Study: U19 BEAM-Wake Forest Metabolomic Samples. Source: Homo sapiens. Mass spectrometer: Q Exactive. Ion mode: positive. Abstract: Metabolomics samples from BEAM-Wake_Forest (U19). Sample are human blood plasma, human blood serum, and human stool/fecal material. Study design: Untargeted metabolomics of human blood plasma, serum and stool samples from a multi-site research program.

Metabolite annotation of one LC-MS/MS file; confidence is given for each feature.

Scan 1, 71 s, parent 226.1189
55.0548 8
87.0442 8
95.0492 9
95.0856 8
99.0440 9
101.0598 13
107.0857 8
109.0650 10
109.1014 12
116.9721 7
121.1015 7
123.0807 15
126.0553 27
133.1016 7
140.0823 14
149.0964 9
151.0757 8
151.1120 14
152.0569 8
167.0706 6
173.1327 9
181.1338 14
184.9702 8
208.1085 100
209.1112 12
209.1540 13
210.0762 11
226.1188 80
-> Ion C10H16N3O3+, likely [M+H]+ of C10H15N3O3; structure open.
Peak formulas, by exact mass: m/z 226.1188 precursor; m/z 208.1085 C10H14N3O2+ (loss of H2O); m/z 167.0706 C9H11O3+ (loss of CH5N3); m/z 151.0757 C9H11O2+ (loss of CH5N3O); m/z 140.0823 C6H10N3O+ (loss of C4H6O2); m/z 126.0553 C6H8NO2+; m/z 123.0807 C8H11O+; m/z 109.1014 C8H13+; m/z 109.0650 C7H9O+; m/z 107.0857 C8H11+; m/z 101.0598 C5H9O2+; m/z 99.0440 C5H7O2+; m/z 95.0856 C7H11+; m/z 95.0492 C6H7O+; m/z 87.0442 C4H7O2+; m/z 55.0548 C4H7+

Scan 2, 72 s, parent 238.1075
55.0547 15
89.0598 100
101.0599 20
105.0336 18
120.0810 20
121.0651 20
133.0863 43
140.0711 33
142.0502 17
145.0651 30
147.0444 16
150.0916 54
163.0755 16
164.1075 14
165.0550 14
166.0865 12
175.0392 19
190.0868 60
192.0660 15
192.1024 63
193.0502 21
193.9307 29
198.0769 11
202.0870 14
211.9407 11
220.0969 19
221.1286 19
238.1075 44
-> Ion C12H16NO4+, likely [M+H]+ of C12H15NO4; structure open.
Peak formulas, by exact mass: m/z 238.1075 precursor; m/z 220.0969 C12H14NO3+ (loss of H2O); m/z 202.0870 C12H12NO2+ (loss of 2 H2O); m/z 198.0769 C9H12NO4+ (loss of C3H4); m/z 193.0502 C10H9O4+ (loss of C2H7N); m/z 192.1024 C11H14NO2+ (loss of CH2O2); m/z 192.0660 C10H10NO3+ (loss of C2H6O); m/z 190.0868 C11H12NO2+ (loss of CH4O2); m/z 175.0392 C10H7O3+ (loss of C2H9NO); m/z 166.0865 C9H12NO2+ (loss of C3H4O2); m/z 165.0550 C9H9O3+ (loss of C3H7NO); m/z 164.1075 C10H14NO+ (loss of C2H2O3); m/z 163.0755 C10H11O2+ (loss of C2H5NO2); m/z 150.0916 C9H12NO+ (loss of C3H4O3); m/z 147.0444 C9H7O2+ (loss of C3H9NO2); m/z 145.0651 C10H9O+ (loss of C2H7NO3); m/z 142.0502 C6H8NO3+ (loss of C6H8O); m/z 140.0711 C7H10NO2+ (loss of C5H6O2); m/z 133.0863 C6H13O3+; m/z 121.0651 C8H9O+; m/z 120.0810 C8H10N+; m/z 105.0336 C7H5O+; m/z 101.0599 C5H9O2+; m/z 89.0598 C4H9O2+; m/z 55.0547 C4H7+

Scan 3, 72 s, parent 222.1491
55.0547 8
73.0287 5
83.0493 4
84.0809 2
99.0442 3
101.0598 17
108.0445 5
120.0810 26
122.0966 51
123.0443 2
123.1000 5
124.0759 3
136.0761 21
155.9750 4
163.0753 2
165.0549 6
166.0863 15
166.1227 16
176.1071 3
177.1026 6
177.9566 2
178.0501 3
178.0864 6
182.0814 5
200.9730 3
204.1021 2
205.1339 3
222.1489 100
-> The ion is C13H20NO2+.
Peak formulas, by exact mass: m/z 222.1489 precursor; m/z 178.0864 C10H12NO2+ (loss of C3H8); m/z 176.1071 C11H14NO+ (loss of C2H6O); m/z 166.1227 C10H16NO+ (loss of C3H4O); m/z 166.0863 C9H12NO2+ (loss of C4H8); m/z 163.0753 C10H11O2+ (loss of C3H9N); m/z 136.0761 C8H10NO+ (loss of C5H10O); m/z 124.0759 C7H10NO+ (loss of C6H10O); m/z 123.0443 C7H7O2+ (loss of C6H13N); m/z 122.0966 C8H12N+; m/z 120.0810 C8H10N+; m/z 108.0445 C6H6NO+; m/z 101.0598 C5H9O2+; m/z 99.0442 C5H7O2+; m/z 84.0809 C5H10N+; m/z 83.0493 C5H7O+; m/z 73.0287 C3H5O2+; m/z 55.0547 C4H7+

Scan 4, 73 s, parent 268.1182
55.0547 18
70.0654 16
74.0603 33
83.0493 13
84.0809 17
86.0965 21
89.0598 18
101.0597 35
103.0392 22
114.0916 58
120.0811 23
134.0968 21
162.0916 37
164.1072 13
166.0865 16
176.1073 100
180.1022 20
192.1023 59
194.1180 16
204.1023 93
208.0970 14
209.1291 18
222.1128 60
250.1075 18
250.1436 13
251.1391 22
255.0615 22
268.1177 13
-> The ion is C13H18NO5+.
Peak formulas, by exact mass: m/z 268.1177 precursor; m/z 250.1075 C13H16NO4+ (loss of H2O); m/z 222.1128 C12H16NO3+ (loss of CH2O2); m/z 208.0970 C11H14NO3+ (loss of C2H4O2); m/z 204.1023 C12H14NO2+ (loss of CH2O2 + H2O); m/z 194.1180 C11H16NO2+ (loss of C2H2O3); m/z 192.1023 C11H14NO2+ (loss of C2H4O3); m/z 180.1022 C10H14NO2+ (loss of C3H4O3); m/z 176.1073 C11H14NO+ (loss of C2H4O4); m/z 166.0865 C9H12NO2+; m/z 164.1072 C10H14NO+; m/z 162.0916 C10H12NO+; m/z 134.0968 C9H12N+; m/z 120.0811 C8H10N+; m/z 114.0916 C6H12NO+; m/z 103.0392 C4H7O3+; m/z 101.0597 C5H9O2+; m/z 89.0598 C4H9O2+; m/z 86.0965 C5H12N+; m/z 84.0809 C5H10N+; m/z 83.0493 C5H7O+; m/z 74.0603 C3H8NO+; m/z 70.0654 C4H8N+; m/z 55.0547 C4H7+

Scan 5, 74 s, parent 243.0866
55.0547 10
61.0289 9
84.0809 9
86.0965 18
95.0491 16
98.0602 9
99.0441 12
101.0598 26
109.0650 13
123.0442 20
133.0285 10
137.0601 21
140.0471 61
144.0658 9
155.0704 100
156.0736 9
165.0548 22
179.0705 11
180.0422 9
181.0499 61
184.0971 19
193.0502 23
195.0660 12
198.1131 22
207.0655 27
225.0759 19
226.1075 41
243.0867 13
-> Best formula C11H14O6 as [M+H]+; not identified further.
Peak formulas, by exact mass: m/z 243.0867 precursor; m/z 225.0759 C11H13O5+ (loss of H2O); m/z 207.0655 C11H11O4+ (loss of 2 H2O); m/z 195.0660 C10H11O4+ (loss of CH4O2); m/z 193.0502 C10H9O4+ (loss of CH6O2); m/z 181.0499 C9H9O4+ (loss of C2H6O2); m/z 179.0705 C10H11O3+ (loss of CH2O2 + H2O); m/z 165.0548 C9H9O3+ (loss of C2H6O3); m/z 155.0704 C8H11O3+ (loss of C3H4O3); m/z 140.0471 C7H8O3+•; m/z 137.0601 C8H9O2+; m/z 133.0285 C8H5O2+; m/z 123.0442 C7H7O2+; m/z 109.0650 C7H9O+; m/z 101.0598 C5H9O2+; m/z 99.0441 C5H7O2+; m/z 95.0491 C6H7O+; m/z 61.0289 C2H5O2+; m/z 55.0547 C4H7+

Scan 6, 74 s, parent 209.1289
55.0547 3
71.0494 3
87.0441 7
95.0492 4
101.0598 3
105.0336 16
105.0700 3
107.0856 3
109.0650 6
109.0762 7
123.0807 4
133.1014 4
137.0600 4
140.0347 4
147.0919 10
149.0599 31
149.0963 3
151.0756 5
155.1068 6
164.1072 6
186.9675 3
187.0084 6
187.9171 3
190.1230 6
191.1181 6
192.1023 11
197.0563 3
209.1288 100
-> The ion is C11H17N2O2+.
Peak formulas, by exact mass: m/z 209.1288 precursor; m/z 192.1023 C11H14NO2+ (loss of NH3); m/z 191.1181 C11H15N2O+ (loss of H2O); m/z 164.1072 C10H14NO+ (loss of CH3NO); m/z 155.1068 C9H15O2+ (loss of C2H2N2); m/z 151.0756 C9H11O2+ (loss of C2H6N2); m/z 149.0599 C9H9O2+ (loss of C2H8N2); m/z 147.0919 C9H11N2+ (loss of C2H6O2); m/z 137.0600 C8H9O2+ (loss of C3H8N2); m/z 133.1014 C10H13+ (loss of CH4N2O2); m/z 123.0807 C8H11O+ (loss of C3H6N2O); m/z 109.0762 C6H9N2+; m/z 109.0650 C7H9O+; m/z 107.0856 C8H11+; m/z 105.0700 C8H9+; m/z 105.0336 C7H5O+; m/z 101.0598 C5H9O2+; m/z 95.0492 C6H7O+; m/z 87.0441 C4H7O2+; m/z 71.0494 C4H7O+; m/z 55.0547 C4H7+

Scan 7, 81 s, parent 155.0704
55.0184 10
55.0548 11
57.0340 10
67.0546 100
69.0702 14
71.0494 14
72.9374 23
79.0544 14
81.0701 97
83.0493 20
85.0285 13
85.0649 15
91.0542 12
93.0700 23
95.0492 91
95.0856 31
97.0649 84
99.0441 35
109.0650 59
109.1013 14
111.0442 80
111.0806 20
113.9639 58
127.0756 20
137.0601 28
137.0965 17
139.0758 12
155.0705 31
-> The ion is C8H11O3+.
Peak formulas, by exact mass: m/z 155.0705 precursor; m/z 137.0601 C8H9O2+ (loss of H2O); m/z 127.0756 C7H11O2+ (loss of CO); m/z 111.0806 C7H11O+ (loss of CO2); m/z 111.0442 C6H7O2+ (loss of C2H4O); m/z 109.0650 C7H9O+ (loss of CH2O2); m/z 99.0441 C5H7O2+ (loss of C3H4O); m/z 97.0649 C6H9O+ (loss of C2H2O2); m/z 95.0492 C6H7O+ (loss of C2H4O2); m/z 93.0700 C7H9+ (loss of CH2O3); m/z 91.0542 C7H7+ (loss of CH2O2 + H2O); m/z 85.0649 C5H9O+ (loss of C3H2O2); m/z 85.0285 C4H5O2+ (loss of C4H6O); m/z 83.0493 C5H7O+ (loss of C3H4O2); m/z 81.0701 C6H9+ (loss of C2H2O3); m/z 79.0544 C6H7+ (loss of C2H4O3); m/z 71.0494 C4H7O+ (loss of C4H4O2); m/z 69.0702 C5H9+ (loss of C3H2O3); m/z 67.0546 C5H7+ (loss of C3H4O3); m/z 57.0340 C3H5O+ (loss of C5H6O2); m/z 55.0548 C4H7+; m/z 55.0184 C3H3O+

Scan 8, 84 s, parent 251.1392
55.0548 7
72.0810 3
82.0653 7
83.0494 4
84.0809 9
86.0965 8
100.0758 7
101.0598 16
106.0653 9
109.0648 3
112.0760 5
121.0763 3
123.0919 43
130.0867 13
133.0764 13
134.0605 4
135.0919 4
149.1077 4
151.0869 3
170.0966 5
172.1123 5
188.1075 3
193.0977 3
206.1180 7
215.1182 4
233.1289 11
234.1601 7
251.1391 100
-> Ion C13H19N2O3+, likely [M+H]+ of C13H18N2O3; structure open.
Peak formulas, by exact mass: m/z 251.1391 precursor; m/z 233.1289 C13H17N2O2+ (loss of H2O); m/z 215.1182 C13H15N2O+ (loss of 2 H2O); m/z 206.1180 C12H16NO2+ (loss of CH3NO); m/z 193.0977 C10H13N2O2+ (loss of C3H6O); m/z 188.1075 C12H14NO+ (loss of CH5NO2); m/z 172.1123 C12H14N+ (loss of CH5NO3); m/z 170.0966 C12H12N+ (loss of CH7NO3); m/z 151.0869 C8H11N2O+; m/z 149.1077 C9H13N2+; m/z 135.0919 C8H11N2+; m/z 134.0605 C8H8NO+; m/z 133.0764 C8H9N2+; m/z 130.0867 C6H12NO2+; m/z 123.0919 C7H11N2+; m/z 121.0763 C7H9N2+; m/z 112.0760 C6H10NO+; m/z 109.0648 C7H9O+; m/z 106.0653 C7H8N+; m/z 101.0598 C5H9O2+; m/z 100.0758 C5H10NO+; m/z 86.0965 C5H12N+; m/z 84.0809 C5H10N+; m/z 83.0494 C5H7O+; m/z 82.0653 C5H8N+; m/z 72.0810 C4H10N+; m/z 55.0548 C4H7+

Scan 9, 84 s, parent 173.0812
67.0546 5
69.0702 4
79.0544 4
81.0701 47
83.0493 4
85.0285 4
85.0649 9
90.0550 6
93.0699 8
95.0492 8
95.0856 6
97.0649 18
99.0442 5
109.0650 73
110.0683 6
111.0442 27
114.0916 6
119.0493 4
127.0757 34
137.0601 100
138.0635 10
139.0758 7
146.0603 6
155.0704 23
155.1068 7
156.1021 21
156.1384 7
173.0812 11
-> The ion is C8H13O4+.
Peak formulas, by exact mass: m/z 173.0812 precursor; m/z 155.0704 C8H11O3+ (loss of H2O); m/z 137.0601 C8H9O2+ (loss of 2 H2O); m/z 127.0757 C7H11O2+ (loss of CH2O2); m/z 119.0493 C8H7O+ (loss of 3 H2O); m/z 111.0442 C6H7O2+ (loss of C2H6O2); m/z 109.0650 C7H9O+ (loss of CH2O2 + H2O); m/z 99.0442 C5H7O2+ (loss of C3H6O2); m/z 97.0649 C6H9O+ (loss of C2H4O3); m/z 95.0856 C7H11+ (loss of CH2O4); m/z 95.0492 C6H7O+ (loss of C2H6O3); m/z 93.0699 C7H9+ (loss of CH4O4); m/z 85.0649 C5H9O+ (loss of C3H4O3); m/z 83.0493 C5H7O+ (loss of C3H6O3); m/z 81.0701 C6H9+ (loss of C2H4O4); m/z 69.0702 C5H9+; m/z 67.0546 C5H7+

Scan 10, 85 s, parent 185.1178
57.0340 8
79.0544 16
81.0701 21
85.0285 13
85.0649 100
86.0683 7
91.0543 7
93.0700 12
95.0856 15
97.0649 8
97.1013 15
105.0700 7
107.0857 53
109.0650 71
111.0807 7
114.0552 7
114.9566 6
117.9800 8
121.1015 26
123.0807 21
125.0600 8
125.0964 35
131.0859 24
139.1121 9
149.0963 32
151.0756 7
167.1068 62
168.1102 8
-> The ion is C10H17O3+.
Peak formulas, by exact mass: m/z 167.1068 C10H15O2+ (loss of H2O); m/z 151.0756 C9H11O2+ (loss of CH6O); m/z 149.0963 C10H13O+ (loss of 2 H2O); m/z 139.1121 C9H15O+ (loss of CH2O2); m/z 131.0859 C10H11+ (loss of 3 H2O); m/z 125.0964 C8H13O+ (loss of C2H4O2); m/z 125.0600 C7H9O2+ (loss of C3H8O); m/z 123.0807 C8H11O+ (loss of C2H6O2); m/z 111.0807 C7H11O+ (loss of C3H6O2); m/z 109.0650 C7H9O+ (loss of C3H8O2); m/z 107.0857 C8H11+ (loss of C2H6O3); m/z 105.0700 C8H9+ (loss of C2H8O3); m/z 97.1013 C7H13+ (loss of C3H4O3); m/z 97.0649 C6H9O+ (loss of C4H8O2); m/z 95.0856 C7H11+ (loss of C3H6O3); m/z 93.0700 C7H9+ (loss of C3H8O3); m/z 91.0543 C7H7+ (loss of C3H10O3); m/z 85.0649 C5H9O+; m/z 85.0285 C4H5O2+; m/z 81.0701 C6H9+; m/z 79.0544 C6H7+; m/z 57.0340 C3H5O+

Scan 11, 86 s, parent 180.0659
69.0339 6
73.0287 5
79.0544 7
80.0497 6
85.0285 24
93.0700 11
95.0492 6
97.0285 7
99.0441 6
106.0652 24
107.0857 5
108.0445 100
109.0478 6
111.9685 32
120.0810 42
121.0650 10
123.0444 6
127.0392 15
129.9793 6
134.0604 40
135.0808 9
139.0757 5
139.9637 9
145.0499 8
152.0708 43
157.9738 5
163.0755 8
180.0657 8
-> The ion is C9H10NO3+.
Peak formulas, by exact mass: m/z 180.0657 precursor; m/z 152.0708 C8H10NO2+ (loss of CO); m/z 134.0604 C8H8NO+ (loss of CH2O2); m/z 127.0392 C6H7O3+ (loss of C3H3N); m/z 123.0444 C7H7O2+ (loss of C2H3NO); m/z 121.0650 C8H9O+ (loss of CHNO2); m/z 108.0445 C6H6NO+ (loss of C3H4O2); m/z 106.0652 C7H8N+ (loss of C2H2O3); m/z 99.0441 C5H7O2+ (loss of C4H3NO); m/z 97.0285 C5H5O2+ (loss of C4H5NO); m/z 95.0492 C6H7O+ (loss of C3H3NO2); m/z 93.0700 C7H9+ (loss of C2HNO3); m/z 85.0285 C4H5O2+ (loss of C5H5NO); m/z 80.0497 C5H6N+; m/z 79.0544 C6H7+; m/z 73.0287 C3H5O2+; m/z 69.0339 C4H5O+
Chance of each structure: 0.09 2-[2-formyl-5-(hydroxymethyl)pyrrol-1-yl]propanoic acid, CC(C(=O)O)n1c(C=O)ccc1CO as [M+H-H2O]+ (in silico); 0.08 CC1C(=O)OCc2ccc(C=O)n21 as [M+H]+; 0.83 other

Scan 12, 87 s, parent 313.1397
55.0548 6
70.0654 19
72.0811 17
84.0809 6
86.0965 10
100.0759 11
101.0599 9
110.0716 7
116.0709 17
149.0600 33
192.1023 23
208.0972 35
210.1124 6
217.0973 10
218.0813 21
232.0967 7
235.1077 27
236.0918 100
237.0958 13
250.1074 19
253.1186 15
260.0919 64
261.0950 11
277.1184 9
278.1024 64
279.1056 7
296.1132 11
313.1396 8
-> Ion C14H21N2O6+, likely [M+H]+ of C14H20N2O6; structure open.
Peak formulas, by exact mass: m/z 313.1396 precursor; m/z 296.1132 C14H18NO6+ (loss of NH3); m/z 278.1024 C14H16NO5+ (loss of H2O + NH3); m/z 277.1184 C14H17N2O4+ (loss of 2 H2O); m/z 260.0919 C14H14NO4+ (loss of 2 H2O + NH3); m/z 253.1186 C12H17N2O4+ (loss of C2H4O2); m/z 250.1074 C13H16NO4+ (loss of CH5NO2); m/z 236.0918 C12H14NO4+ (loss of C2H7NO2); m/z 235.1077 C12H15N2O3+ (loss of C2H6O3); m/z 232.0967 C13H14NO3+ (loss of CH7NO3); m/z 218.0813 C12H12NO3+ (loss of C2H9NO3); m/z 217.0973 C12H13N2O2+ (loss of C2H8O4); m/z 210.1124 C11H16NO3+; m/z 208.0972 C11H14NO3+; m/z 192.1023 C11H14NO2+; m/z 149.0600 C9H9O2+; m/z 116.0709 C5H10NO2+; m/z 101.0599 C5H9O2+; m/z 100.0759 C5H10NO+; m/z 86.0965 C5H12N+; m/z 84.0809 C5H10N+; m/z 72.0811 C4H10N+; m/z 70.0654 C4H8N+; m/z 55.0548 C4H7+

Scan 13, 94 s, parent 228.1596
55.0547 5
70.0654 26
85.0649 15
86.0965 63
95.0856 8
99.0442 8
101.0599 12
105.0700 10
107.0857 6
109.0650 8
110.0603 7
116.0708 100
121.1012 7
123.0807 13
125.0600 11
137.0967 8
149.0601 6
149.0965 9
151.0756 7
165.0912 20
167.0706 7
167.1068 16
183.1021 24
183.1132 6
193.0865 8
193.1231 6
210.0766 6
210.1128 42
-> The ion is C12H22NO3+.
Peak formulas, by exact mass: m/z 193.1231 C12H17O2+ (loss of H2O + NH3); m/z 183.1021 C10H15O3+ (loss of C2H7N); m/z 167.1068 C10H15O2+ (loss of C2H7NO); m/z 165.0912 C10H13O2+ (loss of C2H9NO); m/z 151.0756 C9H11O2+ (loss of C3H11NO); m/z 149.0965 C10H13O+ (loss of C2H9NO2); m/z 137.0967 C9H13O+ (loss of C3H9NO2); m/z 125.0600 C7H9O2+; m/z 123.0807 C8H11O+; m/z 116.0708 C5H10NO2+; m/z 110.0603 C6H8NO+; m/z 109.0650 C7H9O+; m/z 107.0857 C8H11+; m/z 105.0700 C8H9+; m/z 101.0599 C5H9O2+; m/z 99.0442 C5H7O2+; m/z 95.0856 C7H11+; m/z 86.0965 C5H12N+; m/z 85.0649 C5H9O+; m/z 70.0654 C4H8N+; m/z 55.0547 C4H7+

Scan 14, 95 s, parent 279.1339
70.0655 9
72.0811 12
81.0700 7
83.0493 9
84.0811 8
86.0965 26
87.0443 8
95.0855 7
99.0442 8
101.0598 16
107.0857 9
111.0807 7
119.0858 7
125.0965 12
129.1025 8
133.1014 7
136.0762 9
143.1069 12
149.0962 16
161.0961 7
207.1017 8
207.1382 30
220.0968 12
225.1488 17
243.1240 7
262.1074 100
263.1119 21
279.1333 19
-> Tentative composition C14H19N2O4+.
Peak formulas, by exact mass: m/z 279.1333 precursor; m/z 262.1074 C14H16NO4+ (loss of NH3); m/z 220.0968 C12H14NO3+ (loss of C2H5NO); m/z 207.1382 C13H19O2+ (loss of CN2O2); m/z 207.1017 C12H15O3+ (loss of C2H4N2O); m/z 161.0961 C11H13O+; m/z 149.0962 C10H13O+; m/z 143.1069 C8H15O2+; m/z 136.0762 C8H10NO+; m/z 133.1014 C10H13+; m/z 129.1025 C6H13N2O+; m/z 125.0965 C8H13O+; m/z 119.0858 C9H11+; m/z 111.0807 C7H11O+; m/z 107.0857 C8H11+; m/z 101.0598 C5H9O2+; m/z 99.0442 C5H7O2+; m/z 95.0855 C7H11+; m/z 87.0443 C4H7O2+; m/z 86.0965 C5H12N+; m/z 84.0811 C5H10N+; m/z 83.0493 C5H7O+; m/z 81.0700 C6H9+; m/z 72.0811 C4H10N+; m/z 70.0655 C4H8N+

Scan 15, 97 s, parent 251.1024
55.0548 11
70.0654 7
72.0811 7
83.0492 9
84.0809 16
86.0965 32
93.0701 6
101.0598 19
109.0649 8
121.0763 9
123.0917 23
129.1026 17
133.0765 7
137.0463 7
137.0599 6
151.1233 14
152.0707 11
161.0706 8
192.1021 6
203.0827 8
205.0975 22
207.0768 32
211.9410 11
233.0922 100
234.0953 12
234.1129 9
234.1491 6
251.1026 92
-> Tentative composition C12H15N2O4+.
Peak formulas, by exact mass: m/z 251.1026 precursor; m/z 233.0922 C12H13N2O3+ (loss of H2O); m/z 207.0768 C10H11N2O3+ (loss of C2H4O); m/z 205.0975 C11H13N2O2+ (loss of CH2O2); m/z 203.0827 C11H11N2O2+ (loss of CH4O2); m/z 192.1021 C11H14NO2+ (loss of CHNO2); m/z 161.0706 C9H9N2O+ (loss of C3H6O3); m/z 152.0707 C8H10NO2+ (loss of C4H5NO2); m/z 151.1233 C9H15N2+ (loss of C3O4); m/z 137.0599 C8H9O2+; m/z 133.0765 C8H9N2+; m/z 123.0917 C7H11N2+; m/z 121.0763 C7H9N2+; m/z 109.0649 C7H9O+; m/z 101.0598 C5H9O2+; m/z 93.0701 C7H9+; m/z 84.0809 C5H10N+; m/z 83.0492 C5H7O+; m/z 72.0811 C4H10N+; m/z 70.0654 C4H8N+; m/z 55.0548 C4H7+

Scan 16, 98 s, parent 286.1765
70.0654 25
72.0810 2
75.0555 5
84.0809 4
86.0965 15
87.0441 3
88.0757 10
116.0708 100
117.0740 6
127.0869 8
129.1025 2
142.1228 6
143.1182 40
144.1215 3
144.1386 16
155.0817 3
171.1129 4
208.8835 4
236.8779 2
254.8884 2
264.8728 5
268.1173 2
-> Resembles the [M+H]+ spectrum of H-Ile-Pro-OH (CCC(C)C(N)C(=O)N1CCCC1C(=O)O, m/z 229.1547); the precursor differs by +C2H3NO. So [M+H]+ of C13H23N3O4. The scaffold is a hypothesis.
Peak formulas, by exact mass: m/z 143.1182 C7H15N2O+; m/z 129.1025 C6H13N2O+; m/z 127.0869 C6H11N2O+; m/z 116.0708 C5H10NO2+; m/z 86.0965 C5H12N+; m/z 72.0810 C4H10N+; m/z 70.0654 C4H8N+

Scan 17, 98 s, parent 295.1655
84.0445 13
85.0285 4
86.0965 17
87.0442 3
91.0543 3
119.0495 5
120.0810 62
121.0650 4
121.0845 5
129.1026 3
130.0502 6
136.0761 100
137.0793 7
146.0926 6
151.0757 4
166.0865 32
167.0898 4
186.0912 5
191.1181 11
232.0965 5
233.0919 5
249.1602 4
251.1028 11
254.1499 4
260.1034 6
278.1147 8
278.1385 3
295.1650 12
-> Formula C15H22N2O4, ion [M+H]+. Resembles H-Tyr-Leu-OH (CC(C)CC(NC(=O)C(N)Cc1ccc(O)cc1)C(=O)O) but not peak for peak; possibly an isomer. Class: Organic acids and derivatives / Carboxylic acids and derivatives.
Peak formulas, by exact mass: m/z 295.1650 precursor; m/z 278.1385 C15H20NO4+ (loss of NH3); m/z 249.1602 C14H21N2O2+ (loss of CH2O2); m/z 166.0865 C9H12NO2+; m/z 136.0761 C8H10NO+; m/z 129.1026 C6H13N2O+; m/z 121.0650 C8H9O+; m/z 120.0810 C8H10N+; m/z 119.0495 C8H7O+; m/z 91.0543 C7H7+; m/z 86.0965 C5H12N+; m/z 84.0445 C4H6NO+

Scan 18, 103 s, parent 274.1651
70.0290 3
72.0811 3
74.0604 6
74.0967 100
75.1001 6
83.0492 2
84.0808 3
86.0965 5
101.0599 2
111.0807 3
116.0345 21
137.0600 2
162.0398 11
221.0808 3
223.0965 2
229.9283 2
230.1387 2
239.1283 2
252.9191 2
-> The ion is C13H24NO5+. Likely class: Carboxylic acids and derivatives.
Peak formulas, by exact mass: m/z 162.0398 C5H8NO5+; m/z 116.0345 C4H6NO3+; m/z 86.0965 C5H12N+; m/z 74.0967 C4H12N+; m/z 74.0604 C3H8NO+

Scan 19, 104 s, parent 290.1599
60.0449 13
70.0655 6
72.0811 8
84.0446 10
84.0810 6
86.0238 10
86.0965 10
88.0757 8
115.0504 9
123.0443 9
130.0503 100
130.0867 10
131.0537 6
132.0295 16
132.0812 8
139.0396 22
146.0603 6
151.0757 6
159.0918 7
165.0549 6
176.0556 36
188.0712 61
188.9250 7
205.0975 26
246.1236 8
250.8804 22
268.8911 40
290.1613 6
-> The ion is C13H24NO6+. Likely class: Carboxylic acids and derivatives.
Peak formulas, by exact mass: m/z 290.1613 precursor; m/z 188.0712 C11H10NO2+; m/z 176.0556 C6H10NO5+; m/z 151.0757 C9H11O2+; m/z 146.0603 C9H8NO+; m/z 139.0396 C7H7O3+; m/z 132.0812 C9H10N+; m/z 132.0295 C4H6NO4+; m/z 130.0867 C6H12NO2+; m/z 130.0503 C5H8NO3+; m/z 123.0443 C7H7O2+; m/z 88.0757 C4H10NO+; m/z 86.0965 C5H12N+; m/z 86.0238 C3H4NO2+; m/z 84.0810 C5H10N+; m/z 84.0446 C4H6NO+; m/z 72.0811 C4H10N+; m/z 70.0655 C4H8N+; m/z 60.0449 C2H6NO+

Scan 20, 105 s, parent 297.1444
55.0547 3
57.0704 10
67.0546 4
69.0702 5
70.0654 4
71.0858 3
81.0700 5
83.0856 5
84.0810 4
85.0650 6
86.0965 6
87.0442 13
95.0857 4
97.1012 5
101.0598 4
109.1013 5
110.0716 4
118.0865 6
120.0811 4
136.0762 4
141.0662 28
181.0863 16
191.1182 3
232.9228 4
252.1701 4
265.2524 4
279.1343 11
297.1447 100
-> Tentative composition C14H21N2O5+.
Peak formulas, by exact mass: m/z 297.1447 precursor; m/z 279.1343 C14H19N2O4+ (loss of H2O); m/z 191.1182 C11H15N2O+; m/z 181.0863 C10H13O3+; m/z 141.0662 C6H9N2O2+; m/z 136.0762 C8H10NO+; m/z 120.0811 C8H10N+; m/z 118.0865 C5H12NO2+; m/z 109.1013 C8H13+; m/z 101.0598 C5H9O2+; m/z 97.1012 C7H13+; m/z 95.0857 C7H11+; m/z 87.0442 C4H7O2+; m/z 86.0965 C5H12N+; m/z 85.0650 C5H9O+; m/z 84.0810 C5H10N+; m/z 83.0856 C6H11+; m/z 81.0700 C6H9+; m/z 71.0858 C5H11+; m/z 70.0654 C4H8N+; m/z 69.0702 C5H9+; m/z 67.0546 C5H7+; m/z 57.0704 C4H9+; m/z 55.0547 C4H7+

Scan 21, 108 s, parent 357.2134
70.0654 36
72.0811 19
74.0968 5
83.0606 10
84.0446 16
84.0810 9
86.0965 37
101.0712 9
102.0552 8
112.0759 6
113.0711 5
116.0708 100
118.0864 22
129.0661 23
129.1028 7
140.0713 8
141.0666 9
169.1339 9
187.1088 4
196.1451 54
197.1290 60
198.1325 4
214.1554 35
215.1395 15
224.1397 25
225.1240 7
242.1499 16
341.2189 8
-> Ion C16H29N4O5+, likely [M+H]+ of C16H28N4O5; structure open. Likely class: Carboxylic acids and derivatives.
Peak formulas, by exact mass: m/z 242.1499 C11H20N3O3+; m/z 225.1240 C11H17N2O3+; m/z 224.1397 C11H18N3O2+; m/z 215.1395 C10H19N2O3+; m/z 214.1554 C10H20N3O2+; m/z 197.1290 C10H17N2O2+; m/z 196.1451 C10H18N3O+; m/z 187.1088 C8H15N2O3+; m/z 169.1339 C9H17N2O+; m/z 141.0666 C6H9N2O2+; m/z 140.0713 C7H10NO2+; m/z 129.1028 C6H13N2O+; m/z 129.0661 C5H9N2O2+; m/z 118.0864 C5H12NO2+; m/z 116.0708 C5H10NO2+; m/z 113.0711 C5H9N2O+; m/z 112.0759 C6H10NO+; m/z 102.0552 C4H8NO2+; m/z 101.0712 C4H9N2O+; m/z 86.0965 C5H12N+; m/z 84.0810 C5H10N+; m/z 84.0446 C4H6NO+; m/z 83.0606 C4H7N2+; m/z 74.0968 C4H12N+; m/z 72.0811 C4H10N+; m/z 70.0654 C4H8N+
Chance of each structure for C16H28N4O5 [M+H]+: 0.46 Gln-Leu-Pro, CC(C)CC(NC(=O)C(N)CCC(N)=O)C(=O)N1CCCC1C(=O)O; 0.12 Gln-Ile-Pro, CCC(C)C(NC(=O)C(N)CCC(N)=O)C(=O)N1CCCC1C(=O)O; 0.42 other

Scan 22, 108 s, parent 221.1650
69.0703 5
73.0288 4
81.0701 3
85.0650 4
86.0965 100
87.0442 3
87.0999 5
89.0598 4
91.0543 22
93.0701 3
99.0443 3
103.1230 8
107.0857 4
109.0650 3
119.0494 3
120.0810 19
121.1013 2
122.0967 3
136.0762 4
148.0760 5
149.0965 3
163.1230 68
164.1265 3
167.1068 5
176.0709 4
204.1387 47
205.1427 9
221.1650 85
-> Ion C13H21N2O+, likely [M+H]+ of C13H20N2O; structure open. Likely class: Benzene and substituted derivatives.
Peak formulas, by exact mass: m/z 221.1650 precursor; m/z 204.1387 C13H18NO+ (loss of NH3); m/z 163.1230 C10H15N2+ (loss of C3H6O); m/z 148.0760 C9H10NO+ (loss of C4H11N); m/z 136.0762 C8H10NO+ (loss of C5H11N); m/z 120.0810 C8H10N+; m/z 103.1230 C5H15N2+; m/z 91.0543 C7H7+; m/z 86.0965 C5H12N+; m/z 69.0703 C5H9+
Chance of each structure for C13H20N2O [M+H]+: 0.23 N-(5-aminopentyl)-2-phenylacetamide, NCCCCCNC(=O)Cc1ccccc1 (in silico); 0.77 other
